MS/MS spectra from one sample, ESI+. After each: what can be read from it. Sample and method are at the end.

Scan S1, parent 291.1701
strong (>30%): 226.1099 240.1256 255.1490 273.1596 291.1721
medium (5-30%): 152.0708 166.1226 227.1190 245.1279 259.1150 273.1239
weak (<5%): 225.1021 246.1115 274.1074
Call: Ion C16H23N2O3+, likely [M+H]+ of C16H22N2O3; structure open. Confidence 0.77. RT 2.6 min.
Annotated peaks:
- 152.0708 C8H10NO2+
- 166.1226 C10H16NO+
- 225.1021 C14H13N2O+ loss of C2H10O2
- 226.1099 C14H14N2O+•
- 227.1190 C14H15N2O+ loss of C2H8O2
- 240.1256 C15H16N2O+•
- 245.1279 C14H17N2O2+ loss of C2H6O
- 255.1490 C16H19N2O+ loss of 2 H2O
- 273.1596 C16H21N2O2+ loss of H2O
- 291.1721 C16H23N2O3+ precursor

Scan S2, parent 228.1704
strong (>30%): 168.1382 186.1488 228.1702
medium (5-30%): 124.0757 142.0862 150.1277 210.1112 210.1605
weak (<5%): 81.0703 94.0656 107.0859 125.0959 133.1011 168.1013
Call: Ion formula probably C11H22N3O2+. Confidence 0.80. RT 2.6 min.
Annotated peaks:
- 94.0656 C6H8N+
- 107.0859 C8H11+
- 124.0757 C7H10NO+
- 142.0862 C7H12NO2+ loss of C4H10N2
- 150.1277 C10H16N+ loss of CH6N2O2
- 168.1382 C10H18NO+ loss of CH4N2O
- 186.1488 C10H20NO2+ loss of CH2N2
- 210.1605 C11H20N3O+ loss of H2O
- 228.1702 C11H22N3O2+ precursor

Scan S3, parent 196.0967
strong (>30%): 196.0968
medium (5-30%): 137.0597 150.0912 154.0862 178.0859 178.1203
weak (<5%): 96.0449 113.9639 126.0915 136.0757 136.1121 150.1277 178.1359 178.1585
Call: Ion formula C10H14NO3+; adduct and structure open. Confidence 1.00. RT 2.7 min.
Annotated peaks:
- 96.0449 C5H6NO+
- 126.0915 C7H12NO+ loss of C3H2O2
- 136.0757 C8H10NO+ loss of C2H4O2
- 137.0597 C8H9O2+ loss of C2H5NO
- 150.0912 C9H12NO+ loss of CH2O2
- 154.0862 C8H12NO2+ loss of C2H2O
- 178.0859 C10H12NO2+ loss of H2O
- 196.0968 C10H14NO3+ precursor

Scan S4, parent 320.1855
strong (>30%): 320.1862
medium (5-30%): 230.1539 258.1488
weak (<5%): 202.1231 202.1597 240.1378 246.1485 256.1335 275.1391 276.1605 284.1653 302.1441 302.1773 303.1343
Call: Ion formula C18H26NO4+; adduct and structure open. Confidence 0.99. RT 2.7 min.
Annotated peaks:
- 202.1231 C13H16NO+
- 202.1597 C14H20N+
- 230.1539 C15H20NO+ loss of C3H6O3
- 240.1378 C16H18NO+ loss of C2H8O3
- 246.1485 C15H20NO2+ loss of C3H6O2
- 256.1335 C16H18NO2+ loss of C2H8O2
- 258.1488 C16H20NO2+ loss of C2H6O2
- 276.1605 C16H22NO3+ loss of C2H4O
- 284.1653 C18H22NO2+ loss of 2 H2O
- 320.1862 C18H26NO4+ precursor

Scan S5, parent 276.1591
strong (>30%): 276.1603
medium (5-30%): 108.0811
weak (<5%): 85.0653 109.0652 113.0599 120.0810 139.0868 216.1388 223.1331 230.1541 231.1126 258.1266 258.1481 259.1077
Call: Ion formula C16H22NO3+; adduct and structure open. Confidence 1.00. RT 2.7 min.
Annotated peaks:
- 85.0653 C5H9O+
- 108.0811 C7H10N+
- 109.0652 C7H9O+
- 113.0599 C6H9O2+
- 120.0810 C8H10N+
- 216.1388 C14H18NO+ loss of C2H4O2
- 223.1331 C13H19O3+ loss of C3H3N
- 230.1541 C15H20NO+ loss of CH2O2
- 276.1603 C16H22NO3+ precursor
Structure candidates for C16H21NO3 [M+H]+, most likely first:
- Annotine, CC12CC34C5CCCN3CC=CC4(O)C1CC5OC2=O 0.09
- O=C1CC2=C(CCCN3CCC4=CCC(O)CC423)CO1 0.04
- other 0.87

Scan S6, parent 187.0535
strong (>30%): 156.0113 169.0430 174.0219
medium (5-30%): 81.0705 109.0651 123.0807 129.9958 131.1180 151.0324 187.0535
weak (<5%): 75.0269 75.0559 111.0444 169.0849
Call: Ion C7H11N2O2S+, likely [M+H]+ of C7H10N2O2S; structure open. Confidence 0.98. RT 2.7 min.
Annotated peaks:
- 75.0269 C3H7S+
- 75.0559 C2H7N2O+
- 81.0705 C6H9+
- 109.0651 C7H9O+ loss of H2N2OS
- 129.9958 C4H4NO2S+ loss of C3H7N
- 151.0324 C7H7N2S+ loss of 2 H2O
- 156.0113 C6H6NO2S+ loss of CH5N
- 169.0430 C7H9N2OS+ loss of H2O
- 187.0535 C7H11N2O2S+ precursor
Structure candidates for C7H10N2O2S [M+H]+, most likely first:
- 2-(1-hydroxyethyl)-N-methyl-1,3-thiazole-4-carboxamide, CNC(=O)c1csc(C(C)O)n1 0.47
- other 0.53

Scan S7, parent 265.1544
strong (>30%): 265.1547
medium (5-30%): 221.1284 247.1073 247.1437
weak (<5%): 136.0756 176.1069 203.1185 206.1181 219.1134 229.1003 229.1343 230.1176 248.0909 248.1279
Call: Ion formula C14H21N2O3+; adduct and structure open. Confidence 0.99. RT 2.8 min.
Annotated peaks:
- 136.0756 C8H10NO+
- 176.1069 C11H14NO+ loss of C3H7NO2
- 203.1185 C12H15N2O+ loss of C2H6O2
- 206.1181 C12H16NO2+ loss of C2H5NO
- 219.1134 C12H15N2O2+ loss of C2H6O
- 221.1284 C12H17N2O2+ loss of C2H4O
- 229.1343 C14H17N2O+ loss of 2 H2O
- 230.1176 C14H16NO2+ loss of H2O + NH3
- 247.1437 C14H19N2O2+ loss of H2O
- 248.1279 C14H18NO3+ loss of NH3
- 265.1547 C14H21N2O3+ precursor

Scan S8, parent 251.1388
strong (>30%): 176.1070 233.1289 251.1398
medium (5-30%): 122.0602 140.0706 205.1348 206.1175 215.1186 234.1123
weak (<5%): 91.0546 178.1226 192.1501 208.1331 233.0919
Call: Ion formula C13H19N2O3+; adduct and structure open. Confidence 0.98. RT 2.8 min.
Annotated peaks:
- 91.0546 C7H7+
- 122.0602 C7H8NO+
- 140.0706 C7H10NO2+
- 176.1070 C11H14NO+ loss of C2H5NO2
- 178.1226 C11H16NO+ loss of C2H3NO2
- 205.1348 C12H17N2O+ loss of CH2O2
- 206.1175 C12H16NO2+ loss of CH3NO
- 208.1331 C12H18NO2+ loss of HNCO
- 215.1186 C13H15N2O+ loss of 2 H2O
- 233.1289 C13H17N2O2+ loss of H2O
- 234.1123 C13H16NO3+ loss of NH3
- 251.1398 C13H19N2O3+ precursor

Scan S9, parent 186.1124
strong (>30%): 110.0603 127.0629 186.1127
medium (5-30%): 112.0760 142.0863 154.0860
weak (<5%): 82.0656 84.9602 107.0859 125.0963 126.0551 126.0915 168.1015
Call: Ion formula C9H16NO3+; adduct and structure open. Confidence 0.99. RT 2.8 min.
Annotated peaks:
- 82.0656 C5H8N+
- 110.0603 C6H8NO+ loss of C3H8O2
- 112.0760 C6H10NO+ loss of C3H6O2
- 142.0863 C7H12NO2+ loss of C2H4O
- 154.0860 C8H12NO2+ loss of CH4O
- 186.1127 C9H16NO3+ precursor

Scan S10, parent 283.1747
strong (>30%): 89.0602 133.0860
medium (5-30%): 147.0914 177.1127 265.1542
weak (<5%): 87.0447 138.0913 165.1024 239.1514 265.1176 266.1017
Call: Putatively Hexaethylene glycol (C12H26O7, [M+H]+): OCCOCCOCCOCCOCCOCCO. RT 2.9 min.
Annotated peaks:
- 87.0447 C4H7O2+
- 89.0602 C4H9O2+ from *CCOCCO
- 177.1127 C8H17O4+ from *CCOCCOCCOCCO

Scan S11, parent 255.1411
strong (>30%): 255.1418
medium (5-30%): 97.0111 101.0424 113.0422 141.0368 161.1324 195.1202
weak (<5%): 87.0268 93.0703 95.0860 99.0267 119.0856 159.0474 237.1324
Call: Ion formula C14H23O2S+; adduct and structure open. Confidence 0.99. RT 3.0 min.
Annotated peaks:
- 87.0268 C4H7S+
- 93.0703 C7H9+
- 95.0860 C7H11+
- 97.0111 C5H5S+
- 99.0267 C5H7S+
- 101.0424 C5H9S+
- 113.0422 C6H9S+
- 119.0856 C9H11+
- 141.0368 C7H9OS+
- 159.0474 C7H11O2S+ loss of C7H12
- 161.1324 C12H17+ loss of C2H6O2S
- 195.1202 C12H19S+ loss of C2H4O2
- 255.1418 C14H23O2S+ precursor

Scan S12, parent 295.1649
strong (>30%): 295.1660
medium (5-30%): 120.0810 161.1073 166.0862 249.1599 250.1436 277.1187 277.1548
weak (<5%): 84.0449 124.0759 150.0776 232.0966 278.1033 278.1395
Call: Ion formula C15H23N2O4+; adduct and structure open. Confidence 0.91. RT 3.0 min.
Annotated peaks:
- 84.0449 C4H6NO+
- 120.0810 C8H10N+
- 124.0759 C7H10NO+
- 161.1073 C10H13N2+
- 166.0862 C9H12NO2+
- 232.0966 C13H14NO3+ loss of C2H9NO
- 249.1599 C14H21N2O2+ loss of CH2O2
- 250.1436 C14H20NO3+ loss of CH3NO
- 277.1548 C15H21N2O3+ loss of H2O
- 278.1395 C15H20NO4+ loss of NH3
- 295.1660 C15H23N2O4+ precursor

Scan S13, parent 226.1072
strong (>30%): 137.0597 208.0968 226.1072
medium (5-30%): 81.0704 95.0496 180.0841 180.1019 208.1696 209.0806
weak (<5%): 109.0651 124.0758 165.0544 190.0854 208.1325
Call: Ion C11H16NO4+, likely [M+H]+ of C11H15NO4; structure open. Confidence 0.89. RT 3.1 min.
Annotated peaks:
- 81.0704 C6H9+
- 95.0496 C6H7O+
- 109.0651 C7H9O+
- 137.0597 C8H9O2+ loss of C3H7NO2
- 165.0544 C9H9O3+ loss of C2H7NO
- 180.1019 C10H14NO2+ loss of CH2O2
- 208.0968 C11H14NO3+ loss of H2O
- 209.0806 C11H13O4+ loss of NH3
- 226.1072 C11H16NO4+ precursor

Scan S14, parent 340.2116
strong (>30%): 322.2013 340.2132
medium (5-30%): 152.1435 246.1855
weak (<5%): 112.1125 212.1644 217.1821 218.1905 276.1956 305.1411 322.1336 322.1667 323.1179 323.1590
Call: Ion C18H30NO5+, likely [M+H]+ of C18H29NO5; structure open. Confidence 0.70. RT 3.1 min.
Annotated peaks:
- 112.1125 C7H14N+
- 152.1435 C10H18N+
- 212.1644 C12H22NO2+
- 218.1905 C15H24N+
- 246.1855 C16H24NO+ loss of C2H6O4
- 276.1956 C17H26NO2+ loss of CH2O2 + H2O
- 322.2013 C18H28NO4+ loss of H2O
- 340.2132 C18H30NO5+ precursor

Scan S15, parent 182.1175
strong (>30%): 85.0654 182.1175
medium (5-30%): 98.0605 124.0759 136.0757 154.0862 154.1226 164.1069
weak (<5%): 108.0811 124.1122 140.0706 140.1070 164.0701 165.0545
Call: Ion formula C10H16NO2+; adduct and structure open. Confidence 1.00. RT 3.1 min.
Annotated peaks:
- 85.0654 C5H9O+ loss of C5H7NO
- 98.0605 C5H8NO+ loss of C5H8O
- 124.0759 C7H10NO+ loss of C3H6O
- 124.1122 C8H14N+ loss of C2H2O2
- 136.0757 C8H10NO+ loss of C2H6O
- 140.0706 C7H10NO2+ loss of C3H6
- 154.0862 C8H12NO2+ loss of C2H4
- 154.1226 C9H16NO+ loss of CO
- 164.1069 C10H14NO+ loss of H2O
- 182.1175 C10H16NO2+ precursor

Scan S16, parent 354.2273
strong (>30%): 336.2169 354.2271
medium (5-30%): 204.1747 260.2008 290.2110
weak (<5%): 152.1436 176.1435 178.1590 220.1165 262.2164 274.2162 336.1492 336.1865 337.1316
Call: Ion C19H32NO5+, likely [M+H]+ of C19H31NO5; structure open. Confidence 0.90. RT 3.2 min.
Annotated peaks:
- 152.1436 C10H18N+
- 176.1435 C12H18N+
- 178.1590 C12H20N+
- 204.1747 C14H22N+
- 260.2008 C17H26NO+ loss of C2H6O4
- 262.2164 C17H28NO+ loss of C2H4O4
- 274.2162 C18H28NO+ loss of CH4O4
- 290.2110 C18H28NO2+ loss of CH2O2 + H2O
- 336.2169 C19H30NO4+ loss of H2O
- 354.2271 C19H32NO5+ precursor

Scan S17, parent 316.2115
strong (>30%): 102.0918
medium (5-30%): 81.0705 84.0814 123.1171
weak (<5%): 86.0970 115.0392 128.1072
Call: Ion C16H30NO5+, likely [M+H]+ of C16H29NO5; structure open. Confidence 0.91. RT 3.2 min.
Annotated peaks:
- 81.0705 C6H9+
- 84.0814 C5H10N+
- 102.0918 C5H12NO+
- 115.0392 C5H7O3+
- 123.1171 C9H15+
Structure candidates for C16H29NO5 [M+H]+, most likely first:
- COC(=O)CCC(=O)OCCN1C(C)(C)CC(O)CC1(C)C 0.11
- CC1(C)CC(OC(=O)CCCC(=O)O)CC(C)(C)N1CCO (in silico) 0.03
- COC(=O)CCC(=O)OC1CC(C)(C)N(CCO)C(C)(C)C1 (in silico) 0.03
- other 0.83

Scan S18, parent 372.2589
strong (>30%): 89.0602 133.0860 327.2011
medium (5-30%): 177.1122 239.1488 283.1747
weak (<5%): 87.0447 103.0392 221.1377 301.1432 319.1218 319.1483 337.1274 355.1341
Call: Ion C16H38NO8+, likely [M+NH4]+ of C16H34O8; structure open. Likely class: Organooxygen compounds. Confidence 0.95. RT 3.2 min.
Annotated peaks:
- 89.0602 C4H9O2+
- 177.1122 C8H17O4+
- 239.1488 C10H23O6+
- 283.1747 C12H27O7+ loss of C4H11NO
- 327.2011 C14H31O8+ loss of C2H7N
Structure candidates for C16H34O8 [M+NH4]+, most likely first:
- CCOCCOCCOCCOCCOCCOCCOCCO 0.20
- other 0.80

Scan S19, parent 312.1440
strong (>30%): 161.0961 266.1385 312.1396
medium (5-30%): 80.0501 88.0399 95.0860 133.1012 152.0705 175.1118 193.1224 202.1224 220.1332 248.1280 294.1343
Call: C15H21NO6, seen as [M+H]+. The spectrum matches 3-Pyrrolidineacetic acid, 2-carboxy-4-[(1Z,3E,5R)-5-carboxy-1-methyl-1,3-hexadien-1-yl]-, (2S,3S,4S)-, CC(=CC=CC(C)C(=O)O)C1CNC(C(=O)O)C1CC(=O)O (MSI level 2). RT 3.3 min.
Annotated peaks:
- 80.0501 C5H6N+
- 88.0399 C3H6NO2+
- 95.0860 C7H11+
- 152.0705 C8H10NO2+
- 161.0961 C11H13O+
- 175.1118 C12H15O+
- 193.1224 C12H17O2+
- 202.1224 C13H16NO+
- 220.1332 C13H18NO2+ loss of C2H4O4
- 248.1280 C14H18NO3+ loss of CH2O2 + H2O
- 266.1385 C14H20NO4+ loss of CH2O2
- 294.1343 C15H20NO5+ loss of H2O

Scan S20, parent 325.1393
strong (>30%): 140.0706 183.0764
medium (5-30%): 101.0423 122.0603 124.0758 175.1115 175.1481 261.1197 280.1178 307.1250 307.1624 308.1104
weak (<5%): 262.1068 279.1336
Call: Ion C15H21N2O6+, likely [M+H]+ of C15H20N2O6; structure open. Confidence 0.84. RT 3.4 min.
Annotated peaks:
- 122.0603 C7H8NO+
- 124.0758 C7H10NO+
- 140.0706 C7H10NO2+
- 175.1115 C12H15O+
- 175.1481 C13H19+
- 183.0764 C8H11N2O3+
- 279.1336 C14H19N2O4+ loss of CH2O2
- 280.1178 C14H18NO5+ loss of CH3NO

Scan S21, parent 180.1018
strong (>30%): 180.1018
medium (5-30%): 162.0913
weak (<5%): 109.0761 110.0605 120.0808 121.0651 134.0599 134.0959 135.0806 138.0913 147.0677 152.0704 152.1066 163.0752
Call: Ion C10H14NO2+, likely [M+H]+ of C10H13NO2; structure open. Confidence 0.78. RT 3.4 min.
Annotated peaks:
- 110.0605 C6H8NO+ loss of C4H6O
- 120.0808 C8H10N+ loss of C2H4O2
- 121.0651 C8H9O+ loss of C2H5NO
- 134.0599 C8H8NO+ loss of C2H6O
- 134.0959 C9H12N+ loss of CH2O2
- 135.0806 C9H11O+ loss of CH3NO
- 138.0913 C8H12NO+ loss of C2H2O
- 152.0704 C8H10NO2+ loss of C2H4
- 152.1066 C9H14NO+ loss of CO
- 162.0913 C10H12NO+ loss of H2O
- 163.0752 C10H11O2+ loss of NH3
- 180.1018 C10H14NO2+ precursor

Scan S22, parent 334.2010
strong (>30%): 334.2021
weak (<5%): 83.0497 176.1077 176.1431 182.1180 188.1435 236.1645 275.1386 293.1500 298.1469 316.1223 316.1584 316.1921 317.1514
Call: Ion formula C19H28NO4+; adduct and structure open. Confidence 0.98. RT 3.4 min.
Annotated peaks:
- 83.0497 C5H7O+
- 176.1077 C11H14NO+
- 176.1431 C12H18N+
- 182.1180 C10H16NO2+
- 188.1435 C13H18N+
- 236.1645 C14H22NO2+ loss of C5H6O2
- 316.1921 C19H26NO3+ loss of H2O
- 334.2021 C19H28NO4+ precursor

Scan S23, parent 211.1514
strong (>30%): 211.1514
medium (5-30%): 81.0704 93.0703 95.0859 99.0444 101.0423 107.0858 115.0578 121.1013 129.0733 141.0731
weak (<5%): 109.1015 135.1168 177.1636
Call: Ion formula C13H23S+; adduct and structure open. Confidence 0.99. RT 3.5 min.
Annotated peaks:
- 81.0704 C6H9+
- 93.0703 C7H9+
- 95.0859 C7H11+
- 101.0423 C5H9S+
- 107.0858 C8H11+
- 109.1015 C8H13+
- 115.0578 C6H11S+ loss of C7H12
- 129.0733 C7H13S+ loss of C6H10
- 135.1168 C10H15+ loss of C3H8S
- 141.0731 C8H13S+ loss of C5H10
- 177.1636 C13H21+ loss of H2S
- 211.1514 C13H23S+ precursor

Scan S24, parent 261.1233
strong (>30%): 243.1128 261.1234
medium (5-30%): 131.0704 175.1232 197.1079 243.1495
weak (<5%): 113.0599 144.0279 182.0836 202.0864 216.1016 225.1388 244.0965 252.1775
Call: Ion formula C14H17N2O3+; adduct and structure open. Confidence 1.00. RT 3.5 min.
Annotated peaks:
- 113.0599 C6H9O2+
- 131.0704 C6H11O3+
- 175.1232 C11H15N2+ loss of C3H2O3
- 197.1079 C13H13N2+ loss of CH2O2 + H2O
- 243.1128 C14H15N2O2+ loss of H2O
- 244.0965 C14H14NO3+ loss of NH3
- 261.1234 C14H17N2O3+ precursor

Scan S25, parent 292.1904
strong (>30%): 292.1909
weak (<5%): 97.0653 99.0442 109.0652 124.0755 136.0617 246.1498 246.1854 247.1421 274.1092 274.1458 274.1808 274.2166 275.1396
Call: Ion formula C17H26NO3+; adduct and structure open. Confidence 0.98. RT 3.5 min.
Annotated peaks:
- 97.0653 C6H9O+
- 99.0442 C5H7O2+
- 109.0652 C7H9O+
- 124.0755 C7H10NO+
- 246.1498 C15H20NO2+ loss of C2H6O
- 246.1854 C16H24NO+ loss of CH2O2
- 274.1808 C17H24NO2+ loss of H2O
- 292.1909 C17H26NO3+ precursor
Structure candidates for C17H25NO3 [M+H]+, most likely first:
- CC(C)C1C2C(=O)OC1C13OCCN1CC1CCC2C13C 0.10
- CCC1C2CCCC(=O)N3CCC(C4C(C)C(=O)OC14)C23 0.04
- other 0.86

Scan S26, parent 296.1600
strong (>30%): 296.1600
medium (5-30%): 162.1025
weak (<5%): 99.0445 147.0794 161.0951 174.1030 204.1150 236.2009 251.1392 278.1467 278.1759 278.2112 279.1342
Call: Ion C14H22N3O4+, likely [M+H]+ of C14H21N3O4; structure open. Confidence 0.79. RT 3.5 min.
Annotated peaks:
- 162.1025 C9H12N3+
- 296.1600 C14H22N3O4+ precursor
Structure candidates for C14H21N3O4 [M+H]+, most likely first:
- Cc1cc2nc(N)n(CC(O)C(O)C(O)CO)c2cc1C (in silico) 0.19
- other 0.81

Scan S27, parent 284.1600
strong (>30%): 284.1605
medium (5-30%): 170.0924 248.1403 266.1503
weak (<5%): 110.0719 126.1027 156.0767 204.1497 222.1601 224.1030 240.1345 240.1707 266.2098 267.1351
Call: Ion formula probably C13H22N3O4+. Confidence 0.85. RT 3.5 min.
Annotated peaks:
- 110.0719 C5H8N3+
- 126.1027 C6H12N3+
- 156.0767 C6H10N3O2+
- 170.0924 C7H12N3O2+
- 204.1497 C12H18N3+ loss of CH4O4
- 222.1601 C12H20N3O+ loss of CH2O3
- 224.1030 C10H14N3O3+ loss of C3H8O
- 240.1345 C11H18N3O3+ loss of C2H4O
- 240.1707 C12H22N3O2+ loss of CO2
- 248.1403 C13H18N3O2+ loss of 2 H2O
- 266.1503 C13H20N3O3+ loss of H2O
- 267.1351 C13H19N2O4+ loss of NH3
- 284.1605 C13H22N3O4+ precursor

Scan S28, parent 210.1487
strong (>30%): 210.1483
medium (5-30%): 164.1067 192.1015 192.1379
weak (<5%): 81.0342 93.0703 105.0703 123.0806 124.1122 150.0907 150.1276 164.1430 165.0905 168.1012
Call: Ion formula C12H20NO2+; adduct and structure open. Confidence 1.00. RT 3.6 min.
Annotated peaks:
- 81.0342 C5H5O+
- 93.0703 C7H9+
- 105.0703 C8H9+
- 124.1122 C8H14N+ loss of C4H6O2
- 150.0907 C9H12NO+ loss of C3H8O
- 150.1276 C10H16N+ loss of C2H4O2
- 164.1067 C10H14NO+ loss of C2H6O
- 164.1430 C11H18N+ loss of CH2O2
- 165.0905 C10H13O2+ loss of C2H7N
- 192.1379 C12H18NO+ loss of H2O
- 210.1483 C12H20NO2+ precursor

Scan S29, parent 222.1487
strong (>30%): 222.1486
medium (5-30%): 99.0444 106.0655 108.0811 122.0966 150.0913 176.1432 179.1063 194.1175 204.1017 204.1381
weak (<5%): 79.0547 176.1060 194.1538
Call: Ion formula C13H20NO2+; adduct and structure open. Confidence 1.00. RT 3.6 min.
Annotated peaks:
- 79.0547 C6H7+
- 99.0444 C5H7O2+
- 106.0655 C7H8N+
- 108.0811 C7H10N+
- 122.0966 C8H12N+
- 150.0913 C9H12NO+ loss of C4H8O
- 176.1432 C12H18N+ loss of CH2O2
- 179.1063 C11H15O2+ loss of C2H5N
- 194.1175 C11H16NO2+ loss of C2H4
- 194.1538 C12H20NO+ loss of CO
- 204.1381 C13H18NO+ loss of H2O
- 222.1486 C13H20NO2+ precursor

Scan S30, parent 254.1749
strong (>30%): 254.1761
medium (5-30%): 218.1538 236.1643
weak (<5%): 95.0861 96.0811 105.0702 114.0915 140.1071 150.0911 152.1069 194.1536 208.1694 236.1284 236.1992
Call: Ion C14H24NO3+, likely [M+H]+ of C14H23NO3; structure open. Confidence 0.83. RT 3.6 min.
Annotated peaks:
- 95.0861 C7H11+
- 96.0811 C6H10N+
- 105.0702 C8H9+
- 114.0915 C6H12NO+
- 140.1071 C8H14NO+
- 150.0911 C9H12NO+
- 152.1069 C9H14NO+
- 194.1536 C12H20NO+ loss of C2H4O2
- 208.1694 C13H22NO+ loss of CH2O2
- 218.1538 C14H20NO+ loss of 2 H2O
- 236.1643 C14H22NO2+ loss of H2O
- 254.1761 C14H24NO3+ precursor

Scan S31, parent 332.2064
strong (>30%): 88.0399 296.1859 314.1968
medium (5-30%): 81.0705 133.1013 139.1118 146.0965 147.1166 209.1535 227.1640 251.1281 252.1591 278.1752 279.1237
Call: Ion C16H30NO6+, likely [M+H]+ of C16H29NO6; structure open. Confidence 0.95. RT 3.7 min.
Annotated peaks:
- 81.0705 C6H9+
- 88.0399 C3H6NO2+
- 139.1118 C9H15O+
- 146.0965 C10H12N+
- 147.1166 C11H15+
- 209.1535 C13H21O2+
- 227.1640 C13H23O3+
- 251.1281 C14H19O4+ loss of C2H11NO2
- 252.1591 C14H22NO3+ loss of C2H8O3
- 278.1752 C16H24NO3+ loss of 3 H2O
- 296.1859 C16H26NO4+ loss of 2 H2O
- 314.1968 C16H28NO5+ loss of H2O

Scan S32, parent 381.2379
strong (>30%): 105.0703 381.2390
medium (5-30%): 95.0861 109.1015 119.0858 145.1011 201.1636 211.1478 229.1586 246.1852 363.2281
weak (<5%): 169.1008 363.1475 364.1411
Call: Formula only (level 4): C20H32N2O5, [M+H]+. RT 3.7 min.
Annotated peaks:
- 95.0861 C7H11+
- 105.0703 C8H9+
- 109.1015 C8H13+
- 119.0858 C9H11+
- 169.1008 C13H13+
- 201.1636 C15H21+
- 229.1586 C16H21O+
- 246.1852 C16H24NO+
- 363.2281 C20H31N2O4+ loss of H2O
- 381.2390 C20H33N2O5+ precursor

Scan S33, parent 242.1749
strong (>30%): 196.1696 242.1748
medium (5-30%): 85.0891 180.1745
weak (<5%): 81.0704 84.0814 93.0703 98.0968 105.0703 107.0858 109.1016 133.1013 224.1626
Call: Ion C13H24NO3+, likely [M+H]+ of C13H23NO3; structure open. Confidence 0.83. RT 3.7 min.
Annotated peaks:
- 107.0858 C8H11+
- 180.1745 C12H22N+ loss of CH2O3
- 196.1696 C12H22NO+ loss of CH2O2
- 242.1748 C13H24NO3+ precursor

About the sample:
Source given for the study: environmental samples
Mass spectrometer: Q Exactive
Sample: treatment: xenobiotic mix spike; time: 20 h; storage ph: 7; dose: 1 ng; material: seawater extracted on PPL resin; setting: coastal seawater pier
Project: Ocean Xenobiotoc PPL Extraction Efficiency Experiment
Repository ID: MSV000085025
